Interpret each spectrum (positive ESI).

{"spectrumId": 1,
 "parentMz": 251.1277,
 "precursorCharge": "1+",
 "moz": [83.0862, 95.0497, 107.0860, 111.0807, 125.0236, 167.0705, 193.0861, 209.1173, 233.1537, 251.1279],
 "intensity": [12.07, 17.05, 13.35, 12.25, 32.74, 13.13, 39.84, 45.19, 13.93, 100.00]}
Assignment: Ion formula C14H19O4+; adduct and structure open. Confidence 1.00. Retention 417 s.
Annotated peaks: 251.1279 C14H19O4+ (precursor); 209.1173 C12H17O3+ (loss of C2H2O); 193.0861 C11H13O3+ (loss of C3H6O); 167.0705 C9H11O3+ (loss of C5H8O); 125.0236 C6H5O3+ (loss of C8H14O); 111.0807 C7H11O+ (loss of C7H8O3); 107.0860 C8H11+ (loss of C6H8O4); 95.0497 C6H7O+ (loss of C8H12O3); 83.0862 C6H11+ (loss of C8H8O4)

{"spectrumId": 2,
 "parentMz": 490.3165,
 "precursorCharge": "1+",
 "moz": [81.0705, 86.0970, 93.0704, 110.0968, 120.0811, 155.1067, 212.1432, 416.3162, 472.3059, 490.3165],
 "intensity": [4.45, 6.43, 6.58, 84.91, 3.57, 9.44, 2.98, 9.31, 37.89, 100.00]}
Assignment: Ion formula C28H44NO6+; adduct and structure open. Confidence 1.00. Retention 418 s.
Annotated peaks: 490.3165 C28H44NO6+ (precursor); 472.3059 C28H42NO5+ (loss of H2O); 416.3162 C26H42NO3+ (loss of C2H2O3); 155.1067 C9H15O2+; 110.0968 C7H12N+; 93.0704 C7H9+; 86.0970 C5H12N+; 81.0705 C6H9+

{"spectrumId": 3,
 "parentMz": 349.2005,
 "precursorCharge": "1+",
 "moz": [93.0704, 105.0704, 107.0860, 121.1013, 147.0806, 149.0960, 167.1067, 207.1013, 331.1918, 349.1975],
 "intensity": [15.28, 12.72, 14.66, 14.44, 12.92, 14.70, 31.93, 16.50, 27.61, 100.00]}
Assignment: No confident match or formula. Retention 419 s.

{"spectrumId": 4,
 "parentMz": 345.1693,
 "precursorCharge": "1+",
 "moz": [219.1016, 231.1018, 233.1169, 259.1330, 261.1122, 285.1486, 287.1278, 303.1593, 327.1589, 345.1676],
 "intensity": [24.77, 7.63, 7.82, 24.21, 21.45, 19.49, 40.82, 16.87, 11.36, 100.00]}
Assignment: Not annotated. Retention 419 s.

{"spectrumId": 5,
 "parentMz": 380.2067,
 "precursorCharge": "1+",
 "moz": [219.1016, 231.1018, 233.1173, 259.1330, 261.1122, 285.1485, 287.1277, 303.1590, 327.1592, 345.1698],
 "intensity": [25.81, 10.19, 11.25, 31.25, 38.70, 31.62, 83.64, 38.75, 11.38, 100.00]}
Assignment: Ion formula C20H30NO6+; adduct and structure open. Confidence 1.00. Retention 421 s.
Annotated peaks: 345.1698 C20H25O5+ (loss of H2O + NH3); 327.1592 C20H23O4+ (loss of 2 H2O + NH3); 303.1590 C18H23O4+ (loss of C2H7NO2); 287.1277 C17H19O4+ (loss of C3H11NO2); 285.1485 C18H21O3+ (loss of C2H9NO3); 261.1122 C15H17O4+ (loss of C5H13NO2); 259.1330 C16H19O3+ (loss of C4H11NO3); 233.1173 C14H17O3+ (loss of C6H13NO3); 231.1018 C14H15O3+ (loss of C6H15NO3); 219.1016 C13H15O3+ (loss of C7H15NO3)

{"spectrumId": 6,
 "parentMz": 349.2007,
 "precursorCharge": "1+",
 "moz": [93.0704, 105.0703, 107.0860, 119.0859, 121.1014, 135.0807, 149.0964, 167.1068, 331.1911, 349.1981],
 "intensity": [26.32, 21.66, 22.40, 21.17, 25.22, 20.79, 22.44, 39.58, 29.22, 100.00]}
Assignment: No annotation. Retention 426 s.

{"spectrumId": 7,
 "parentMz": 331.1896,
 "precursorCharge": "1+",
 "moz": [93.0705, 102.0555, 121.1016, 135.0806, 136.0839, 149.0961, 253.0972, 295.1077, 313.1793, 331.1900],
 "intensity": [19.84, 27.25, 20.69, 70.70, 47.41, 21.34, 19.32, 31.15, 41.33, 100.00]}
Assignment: Ion formula C20H27O4+; adduct and structure open. Confidence 1.00. Retention 427 s.
Annotated peaks: 331.1900 C20H27O4+ (precursor); 313.1793 C20H25O3+ (loss of H2O); 149.0961 C10H13O+ (loss of C10H14O3); 135.0806 C9H11O+ (loss of C11H16O3); 121.1016 C9H13+; 93.0705 C7H9+

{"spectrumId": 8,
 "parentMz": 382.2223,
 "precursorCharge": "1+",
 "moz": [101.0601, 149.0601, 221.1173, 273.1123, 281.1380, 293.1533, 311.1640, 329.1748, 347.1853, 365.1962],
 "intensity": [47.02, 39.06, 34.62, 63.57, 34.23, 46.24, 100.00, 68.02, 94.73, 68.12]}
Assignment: Likely formula C20H28O6 ([M+NH4]+, ion C20H32NO6+). Confidence 0.97. Retention 429 s.
Annotated peaks: 365.1962 C20H29O6+ (loss of NH3); 347.1853 C20H27O5+ (loss of H2O + NH3); 329.1748 C20H25O4+ (loss of 2 H2O + NH3); 311.1640 C20H23O3+ (loss of H9NO3); 293.1533 C20H21O2+ (loss of H11NO4); 281.1380 C15H21O5+ (loss of C5H11NO); 221.1173 C13H17O3+ (loss of C7H15NO3); 149.0601 C9H9O2+; 101.0601 C5H9O2+

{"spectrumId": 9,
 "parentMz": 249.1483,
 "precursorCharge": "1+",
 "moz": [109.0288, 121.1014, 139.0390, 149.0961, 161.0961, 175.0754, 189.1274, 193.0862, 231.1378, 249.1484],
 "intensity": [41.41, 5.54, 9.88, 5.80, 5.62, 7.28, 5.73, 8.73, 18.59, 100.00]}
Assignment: Ion formula C15H21O3+; adduct and structure open. Confidence 1.00. Retention 429 s.
Annotated peaks: 249.1484 C15H21O3+ (precursor); 231.1378 C15H19O2+ (loss of H2O); 193.0862 C11H13O3+ (loss of C4H8); 189.1274 C13H17O+ (loss of C2H4O2); 175.0754 C11H11O2+ (loss of C4H10O); 161.0961 C11H13O+ (loss of C4H8O2); 149.0961 C10H13O+ (loss of C5H8O2); 139.0390 C7H7O3+ (loss of C8H14); 121.1014 C9H13+ (loss of C6H8O3); 109.0288 C6H5O2+ (loss of C9H16O)

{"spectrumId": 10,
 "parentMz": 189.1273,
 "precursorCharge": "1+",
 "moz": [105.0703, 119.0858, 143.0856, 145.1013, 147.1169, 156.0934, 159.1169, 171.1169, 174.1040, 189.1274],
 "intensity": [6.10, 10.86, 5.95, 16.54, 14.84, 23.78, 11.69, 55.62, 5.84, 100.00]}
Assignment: Ion formula C13H17O+; adduct and structure open. Confidence 1.00. Retention 430 s.
Annotated peaks: 189.1274 C13H17O+ (precursor); 174.1040 C12H14O+•; 171.1169 C13H15+ (loss of H2O); 159.1169 C12H15+ (loss of CH2O); 156.0934 C12H12+•; 147.1169 C11H15+ (loss of C2H2O); 145.1013 C11H13+ (loss of C2H4O); 143.0856 C11H11+ (loss of C2H6O); 119.0858 C9H11+ (loss of C4H6O); 105.0703 C8H9+ (loss of C5H8O)

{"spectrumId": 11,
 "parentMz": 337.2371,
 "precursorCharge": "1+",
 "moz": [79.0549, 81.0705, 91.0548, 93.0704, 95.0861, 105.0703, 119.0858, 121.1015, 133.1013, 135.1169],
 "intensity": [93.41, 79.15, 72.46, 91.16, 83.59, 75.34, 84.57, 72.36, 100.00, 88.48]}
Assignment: Ion formula C20H33O4+; adduct and structure open. Confidence 1.00. Retention 431 s.
Annotated peaks: 135.1169 C10H15+; 133.1013 C10H13+; 121.1015 C9H13+; 119.0858 C9H11+; 105.0703 C8H9+; 95.0861 C7H11+; 93.0704 C7H9+; 91.0548 C7H7+; 81.0705 C6H9+; 79.0549 C6H7+

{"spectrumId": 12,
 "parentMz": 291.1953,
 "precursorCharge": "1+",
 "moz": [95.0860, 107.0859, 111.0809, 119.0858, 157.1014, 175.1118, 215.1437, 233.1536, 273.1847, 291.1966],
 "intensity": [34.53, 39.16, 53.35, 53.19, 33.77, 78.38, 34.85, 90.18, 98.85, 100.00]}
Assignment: Ion formula C18H27O3+; adduct and structure open. Confidence 1.00. Retention 436 s.
Annotated peaks: 291.1966 C18H27O3+ (precursor); 273.1847 C18H25O2+ (loss of H2O); 233.1536 C15H21O2+ (loss of C3H6O); 215.1437 C15H19O+ (loss of C3H8O2); 175.1118 C12H15O+ (loss of C6H12O2); 157.1014 C12H13+ (loss of C6H14O3); 119.0858 C9H11+ (loss of C9H16O3); 111.0809 C7H11O+ (loss of C11H16O2); 107.0859 C8H11+ (loss of C10H16O3); 95.0860 C7H11+ (loss of C11H16O3)

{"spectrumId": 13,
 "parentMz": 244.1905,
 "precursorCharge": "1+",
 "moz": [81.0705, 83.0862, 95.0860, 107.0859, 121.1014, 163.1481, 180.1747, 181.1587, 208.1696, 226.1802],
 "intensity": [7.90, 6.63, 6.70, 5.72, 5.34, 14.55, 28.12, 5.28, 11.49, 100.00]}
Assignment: Likely formula C13H25NO3 ([M+H]+, ion C13H26NO3+). Likely class: Fatty Acyls. Confidence 0.99. Retention 445 s.
Annotated peaks: 226.1802 C13H24NO2+ (loss of H2O); 208.1696 C13H22NO+ (loss of 2 H2O); 181.1587 C12H21O+ (loss of CH5NO2); 180.1747 C12H22N+ (loss of CH2O2 + H2O); 163.1481 C12H19+ (loss of CH7NO3); 121.1014 C9H13+ (loss of C4H13NO3); 107.0859 C8H11+ (loss of C5H15NO3); 95.0860 C7H11+ (loss of C6H15NO3); 83.0862 C6H11+ (loss of C7H15NO3); 81.0705 C6H9+ (loss of C7H17NO3)
Structure candidates for C13H25NO3 [M+H]+, most likely first: 13-amino-13-oxotridecanoic acid, NC(=O)CCCCCCCCCCCC(=O)O (in silico): 0.21; something else: 0.79

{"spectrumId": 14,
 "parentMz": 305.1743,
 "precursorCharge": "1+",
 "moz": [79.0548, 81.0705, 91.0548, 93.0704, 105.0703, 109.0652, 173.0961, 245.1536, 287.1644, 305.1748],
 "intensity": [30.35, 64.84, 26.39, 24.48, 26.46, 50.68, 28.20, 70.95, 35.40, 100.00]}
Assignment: Ion formula C18H25O4+; adduct and structure open. Confidence 0.99. Retention 446 s.
Annotated peaks: 305.1748 C18H25O4+ (precursor); 287.1644 C18H23O3+ (loss of H2O); 245.1536 C16H21O2+ (loss of C2H4O2); 173.0961 C12H13O+ (loss of C6H12O3); 109.0652 C7H9O+ (loss of C11H16O3); 105.0703 C8H9+; 93.0704 C7H9+; 91.0548 C7H7+; 81.0705 C6H9+; 79.0548 C6H7+

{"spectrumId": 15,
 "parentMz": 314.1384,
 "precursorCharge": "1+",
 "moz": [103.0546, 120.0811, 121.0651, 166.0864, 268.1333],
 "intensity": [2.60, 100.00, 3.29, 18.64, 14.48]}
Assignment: Likely formula C18H19NO4 ([M+H]+, ion C18H20NO4+). Likely class: Carboxylic acids and derivatives. Confidence 0.97. Retention 448 s.
Annotated peaks: 268.1333 C17H18NO2+ (loss of CH2O2); 166.0864 C9H12NO2+ (loss of C9H8O2)
Structure candidates for C18H19NO4 [M+H]+, most likely first: O=C(NC(Cc1ccccc1)C(=O)O)C(O)Cc1ccccc1 (in silico): 0.14; O=C(O)C(Cc1ccccc1)NC1OC(=O)C2C3C=CC(C3)C12: 0.05; something else: 0.81

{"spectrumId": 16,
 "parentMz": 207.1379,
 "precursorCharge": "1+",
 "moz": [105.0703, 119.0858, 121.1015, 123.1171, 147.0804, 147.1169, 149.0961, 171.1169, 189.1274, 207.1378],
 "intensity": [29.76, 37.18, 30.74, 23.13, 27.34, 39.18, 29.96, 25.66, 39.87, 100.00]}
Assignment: Ion formula C13H19O2+; adduct and structure open. Confidence 1.00. Retention 450 s.
Annotated peaks: 207.1378 C13H19O2+ (precursor); 189.1274 C13H17O+ (loss of H2O); 171.1169 C13H15+ (loss of 2 H2O); 149.0961 C10H13O+ (loss of C3H6O); 147.1169 C11H15+ (loss of C2H4O2); 147.0804 C10H11O+ (loss of C3H8O); 123.1171 C9H15+ (loss of C4H4O2); 121.1015 C9H13+ (loss of C4H6O2); 119.0858 C9H11+ (loss of C4H8O2); 105.0703 C8H9+ (loss of C5H10O2)

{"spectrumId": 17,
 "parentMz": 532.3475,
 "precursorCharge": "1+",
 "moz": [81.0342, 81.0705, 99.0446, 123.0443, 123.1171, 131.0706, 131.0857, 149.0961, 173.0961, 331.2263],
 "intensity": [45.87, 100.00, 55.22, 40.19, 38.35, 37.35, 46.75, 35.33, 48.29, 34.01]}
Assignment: Likely formula C27H46O9 ([M+NH4]+, ion C27H50NO9+). Likely class: Fatty Acyls. Confidence 0.99. Retention 451 s.
Annotated peaks: 173.0961 C12H13O+; 149.0961 C10H13O+; 131.0857 C10H11+; 131.0706 C6H11O3+; 123.1171 C9H15+; 123.0443 C7H7O2+; 99.0446 C5H7O2+; 81.0705 C6H9+; 81.0342 C5H5O+

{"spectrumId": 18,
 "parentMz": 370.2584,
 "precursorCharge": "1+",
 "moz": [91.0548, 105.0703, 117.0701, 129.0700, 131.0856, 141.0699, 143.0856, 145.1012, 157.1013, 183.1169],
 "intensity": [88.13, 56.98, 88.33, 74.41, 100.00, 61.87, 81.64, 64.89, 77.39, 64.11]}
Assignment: Ion formula C20H36NO5+; adduct and structure open. Confidence 1.00. Retention 451 s.
Annotated peaks: 183.1169 C14H15+ (loss of C6H21NO5); 157.1013 C12H13+; 145.1012 C11H13+; 143.0856 C11H11+; 141.0699 C11H9+; 131.0856 C10H11+; 129.0700 C10H9+; 117.0701 C9H9+; 105.0703 C8H9+; 91.0548 C7H7+

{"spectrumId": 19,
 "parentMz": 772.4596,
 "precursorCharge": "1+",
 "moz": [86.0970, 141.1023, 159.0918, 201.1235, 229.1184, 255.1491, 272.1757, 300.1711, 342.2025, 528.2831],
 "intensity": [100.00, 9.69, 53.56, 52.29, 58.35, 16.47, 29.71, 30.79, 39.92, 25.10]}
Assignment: Likely formula C39H61N7O9 ([M+H]+, ion C39H62N7O9+). Likely class: Polypeptides. Confidence 0.98. Retention 452 s.
Annotated peaks: 528.2831 C27H38N5O6+; 342.2025 C16H28N3O5+; 300.1711 C17H22N3O2+; 272.1757 C16H22N3O+; 255.1491 C16H19N2O+; 229.1184 C10H17N2O4+; 201.1235 C9H17N2O3+; 159.0918 C10H11N2+; 141.1023 C7H13N2O+; 86.0970 C5H12N+

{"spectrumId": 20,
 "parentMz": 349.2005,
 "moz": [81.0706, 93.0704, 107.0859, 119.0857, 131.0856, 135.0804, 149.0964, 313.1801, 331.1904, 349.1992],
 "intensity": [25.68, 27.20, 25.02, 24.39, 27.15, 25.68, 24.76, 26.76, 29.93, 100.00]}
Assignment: No annotation. Retention 454 s.

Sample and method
Species named by the depositors: Lingulodinium
Instrument: Q Exactive
Study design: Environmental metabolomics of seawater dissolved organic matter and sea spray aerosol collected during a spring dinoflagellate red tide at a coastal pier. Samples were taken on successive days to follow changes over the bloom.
Setting: coastal pier, red tide bloom
Method: positive mode
Material: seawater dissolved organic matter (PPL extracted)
Title: Environmental Metabolomics from Red Tide, Spring 2020 at Scripps Pier (San Diego, Southern California), TOM + SSA
